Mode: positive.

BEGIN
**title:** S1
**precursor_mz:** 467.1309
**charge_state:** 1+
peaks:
178.8935 = 1
201.0521 = 3 (C10H10NaO3+)
202.0593 = 1
207.0661 = 1
214.0236 = 1
215.0675 = 1
216.0758 = 2
217.0507 = 1
217.0828 = 1
222.1605 = 1
227.0322 = 1
228.0744 = 1
229.0472 = 12 (C11H10NaO4+)
230.0546 = 1
231.0629 = 1
244.0701 = 1
245.0430 = 2 (C11H10NaO5+)
257.0421 = 2 (C12H10NaO5+)
259.0588 = 1
260.0655 = 5 (C12H13NaO5+•)
261.0732 = 14 (C12H14NaO5+)
262.9226 = 1
269.0786 = 1
271.0581 = 1
272.0650 = 1
300.0983 = 1
313.0675 = 3
347.1250 = 3 (C20H20NaO4+ (loss of C3H4O5))
359.0878 = 1
379.1510 = 25 (C21H24NaO5+ (loss of C2O4))
391.1149 = 23 (C21H20NaO6+ (loss of C2H4O3))
403.0780 = 3
423.1411 = 33 (C22H24NaO7+ (loss of CO2))
435.1047 = 41 (C22H20NaO8+ (loss of CH4O))
449.1228 = 1
467.1310 = 100 (C23H24NaO9+ (precursor))
END
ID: Likely formula C23H24O9 ([M+Na]+, ion C23H24NaO9+). (p = 0.96). It comes off at 5.2 min.

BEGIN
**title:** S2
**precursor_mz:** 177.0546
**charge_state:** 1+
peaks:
77.0391 = 2
79.0547 = 2
81.0703 = 2
91.0547 = 20 (C7H7+ (loss of C3H2O3))
93.0703 = 47 (C7H9+ (loss of C3O3))
95.0497 = 7 (C6H7O+ (loss of C4H2O2))
103.0545 = 3
105.0704 = 6 (C8H9+ (loss of C2O3))
107.0495 = 1
117.0699 = 1
121.0649 = 26 (C8H9O+ (loss of C2O2))
126.9554 = 1
128.9512 = 4
131.0494 = 3
134.0361 = 1
135.9452 = 2
145.0284 = 1
149.0235 = 2
149.0597 = 100 (C9H9O2+ (loss of CO))
159.0444 = 3
177.0546 = 42 (C10H9O3+ (precursor))
END
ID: Composition C10H9O3+; not identified further. (p = 1.00). It comes off at 5.2 min.

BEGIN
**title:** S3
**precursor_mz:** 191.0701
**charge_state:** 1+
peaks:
77.0391 = 2
79.0548 = 3
91.0546 = 3
95.0495 = 4
103.0546 = 5 (C8H7+ (loss of C3H4O3))
117.0700 = 1
119.0857 = 7 (C9H11+ (loss of C2O3))
131.0491 = 20 (C9H7O+ (loss of C2H4O2))
132.0569 = 3
135.0805 = 3
149.0595 = 2
159.0439 = 100 (C10H7O2+ (loss of CH4O))
163.0750 = 1
191.0701 = 75 (C11H11O3+ (precursor))
END
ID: Composition C11H11O3+; not identified further. (p = 1.00). It comes off at 5.3 min.

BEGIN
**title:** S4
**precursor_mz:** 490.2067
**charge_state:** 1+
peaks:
147.0440 = 9 (C9H7O2+)
165.0549 = 3
175.0388 = 26 (C10H7O3+)
179.0701 = 2
193.0495 = 27 (C10H9O4+)
207.0651 = 100 (C11H11O4+)
363.0860 = 2
END
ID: Ion formula probably C25H32NO9+. (p = 0.51). It comes off at 5.3 min.

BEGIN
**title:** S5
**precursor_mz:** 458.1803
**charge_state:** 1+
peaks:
81.0704 = 17 (C6H9+)
91.0548 = 4 (C7H7+)
95.0861 = 5 (C7H11+)
104.1239 = 4
123.1171 = 18 (C9H15+)
147.0441 = 13 (C9H7O2+)
175.0389 = 38 (C10H7O3+)
176.0059 = 4
193.0491 = 35 (C10H9O4+)
207.0648 = 100 (C11H11O4+)
213.8129 = 5
246.1179 = 5
249.0783 = 35 (C16H11NO2+•)
303.0645 = 16
325.0230 = 5
330.0723 = 4
363.0859 = 29 (C21H15O6+ (loss of C3H13NO2))
381.0977 = 7 (C21H17O7+ (loss of C3H11NO))
381.9339 = 5
394.2050 = 5
413.1229 = 16 (C22H21O8+ (loss of C2H7N))
417.3631 = 5
END
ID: Level 4: C24H28NO8+. It comes off at 5.3 min.

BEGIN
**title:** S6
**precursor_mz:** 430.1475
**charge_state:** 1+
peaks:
130.9273 = 2
147.0440 = 18 (C9H7O2+)
165.0544 = 6 (C9H9O3+)
175.0389 = 45 (C10H7O3+)
179.0710 = 2
189.0554 = 2
190.0615 = 3
191.0697 = 7 (C11H11O3+)
192.0735 = 6
192.1021 = 4 (C11H14NO2+)
193.0493 = 45 (C10H9O4+)
207.0651 = 100 (C11H11O4+)
212.1985 = 2
213.7856 = 2
232.1557 = 2
303.0633 = 3
311.2954 = 2
331.0597 = 2
335.0910 = 3
353.1013 = 3
363.0853 = 3
381.0971 = 4 (C21H17O7+ (loss of CH7NO))
413.1218 = 6
END
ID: Composition C22H24NO8+; not identified further. (p = 0.95). It comes off at 5.3 min.

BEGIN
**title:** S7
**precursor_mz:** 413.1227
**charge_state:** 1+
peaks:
91.0551 = 3
119.0497 = 3
147.0439 = 29 (C9H7O2+)
165.0544 = 7 (C9H9O3+)
175.0388 = 54 (C10H7O3+)
179.0709 = 4
193.0494 = 50 (C10H9O4+)
205.0499 = 2
207.0650 = 100 (C11H11O4+)
247.0768 = 2
275.0695 = 6
293.0815 = 1
303.0650 = 18 (C19H11O4+ (loss of C3H10O4))
303.0982 = 1
307.0971 = 2
310.3229 = 1
321.0755 = 2
331.0613 = 3
335.0907 = 2
349.0706 = 2
353.1018 = 2
363.0863 = 15 (C21H15O6+ (loss of CH6O2))
380.9124 = 1
381.0983 = 3
END
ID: Ion formula probably C22H21O8+. (p = 0.59). It comes off at 5.3 min.

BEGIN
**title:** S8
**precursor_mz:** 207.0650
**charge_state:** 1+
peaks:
91.0547 = 16 (C7H7+ (loss of C4H4O4))
103.0544 = 1
115.9643 = 3
119.0493 = 20 (C8H7O+ (loss of C3H4O3))
129.0336 = 5 (C9H5O+ (loss of C2H6O3))
131.0491 = 2
147.0439 = 100 (C9H7O2+ (loss of C2H4O2))
151.0753 = 2
161.0597 = 3
165.0546 = 36 (C9H9O3+ (loss of C2H2O))
175.0388 = 76 (C10H7O3+ (loss of CH4O))
179.0701 = 5 (C10H11O3+ (loss of CO))
189.0543 = 2
193.0495 = 60 (C10H9O4+ (loss of CH2))
207.0651 = 37 (C11H11O4+ (precursor))
END
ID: Composition C11H11O4+; not identified further. (p = 1.00). It comes off at 5.3 min.

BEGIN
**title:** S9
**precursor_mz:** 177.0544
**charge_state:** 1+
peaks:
77.0392 = 3
79.0548 = 3
81.0704 = 2
91.0547 = 18 (C7H7+ (loss of C3H2O3))
93.0703 = 49 (C7H9+ (loss of C3O3))
95.0496 = 7 (C6H7O+ (loss of C4H2O2))
103.0544 = 4
105.0703 = 10 (C8H9+ (loss of C2O3))
107.0491 = 2
117.0701 = 2
121.0650 = 29 (C8H9O+ (loss of C2O2))
126.9551 = 1
128.9510 = 5
131.0492 = 3
134.0367 = 1
135.0807 = 1
135.9456 = 2
145.0283 = 2
149.0597 = 100 (C9H9O2+ (loss of CO))
159.0439 = 4
177.0545 = 42 (C10H9O3+ (precursor))
END
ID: Composition C10H9O3+; not identified further. Likely class: Benzofurans. (p = 1.00). It comes off at 5.3 min.

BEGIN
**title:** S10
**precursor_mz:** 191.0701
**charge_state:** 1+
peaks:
77.0391 = 2
79.0548 = 3
91.0547 = 3
95.0495 = 4
103.0545 = 5 (C8H7+ (loss of C3H4O3))
117.0700 = 1
119.0856 = 7 (C9H11+ (loss of C2O3))
131.0491 = 20 (C9H7O+ (loss of C2H4O2))
132.0569 = 3
135.0803 = 2
149.0596 = 3
159.0439 = 100 (C10H7O2+ (loss of CH4O))
163.0753 = 1
191.0700 = 73 (C11H11O3+ (precursor))
END
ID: Composition C11H11O3+; not identified further. (p = 1.00). It comes off at 5.3 min.

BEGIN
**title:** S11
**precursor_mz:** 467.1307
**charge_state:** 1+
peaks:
91.0197 = 3
140.1336 = 3
150.9064 = 3
201.0531 = 6 (C10H10NaO3+)
216.0750 = 5 (C11H13NaO3+•)
229.0470 = 12 (C11H10NaO4+)
237.8436 = 3
260.0648 = 4
261.0743 = 8 (C12H14NaO5+)
262.9218 = 5
300.0934 = 3
313.0678 = 3 (C15H14NaO6+ (loss of C8H10O3))
347.1275 = 5 (C22H19O4+ (loss of CH5NaO5))
379.1511 = 20 (C21H24NaO5+ (loss of C2O4))
391.1149 = 22 (C21H20NaO6+ (loss of C2H4O3))
403.0803 = 5
423.1422 = 32 (C22H24NaO7+ (loss of CO2))
435.1049 = 43 (C22H20NaO8+ (loss of CH4O))
467.1309 = 100 (C23H24NaO9+ (precursor))
END
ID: Likely formula C23H24O9 ([M+Na]+, ion C23H24NaO9+). (p = 0.97). It comes off at 5.4 min.

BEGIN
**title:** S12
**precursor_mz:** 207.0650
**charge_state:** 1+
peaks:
91.0547 = 13 (C7H7+ (loss of C4H4O4))
115.9643 = 3
119.0493 = 15 (C8H7O+ (loss of C3H4O3))
129.0334 = 2
147.0439 = 100 (C9H7O2+ (loss of C2H4O2))
151.0754 = 2
165.0545 = 35 (C9H9O3+ (loss of C2H2O))
175.0388 = 78 (C10H7O3+ (loss of CH4O))
179.0702 = 3
193.0494 = 60 (C10H9O4+ (loss of CH2))
207.0650 = 36 (C11H11O4+ (precursor))
END
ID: Composition C11H11O4+; not identified further. (p = 1.00). It comes off at 5.4 min.

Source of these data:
Sample origin: Stachytarpheta cayennensis
Instrument: Q Exactive
Method: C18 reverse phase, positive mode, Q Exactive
Extract: methanol-water (4:1)
Latitude and longitude as deposited: 21.64 N, 158.06 W
Material: plant
Data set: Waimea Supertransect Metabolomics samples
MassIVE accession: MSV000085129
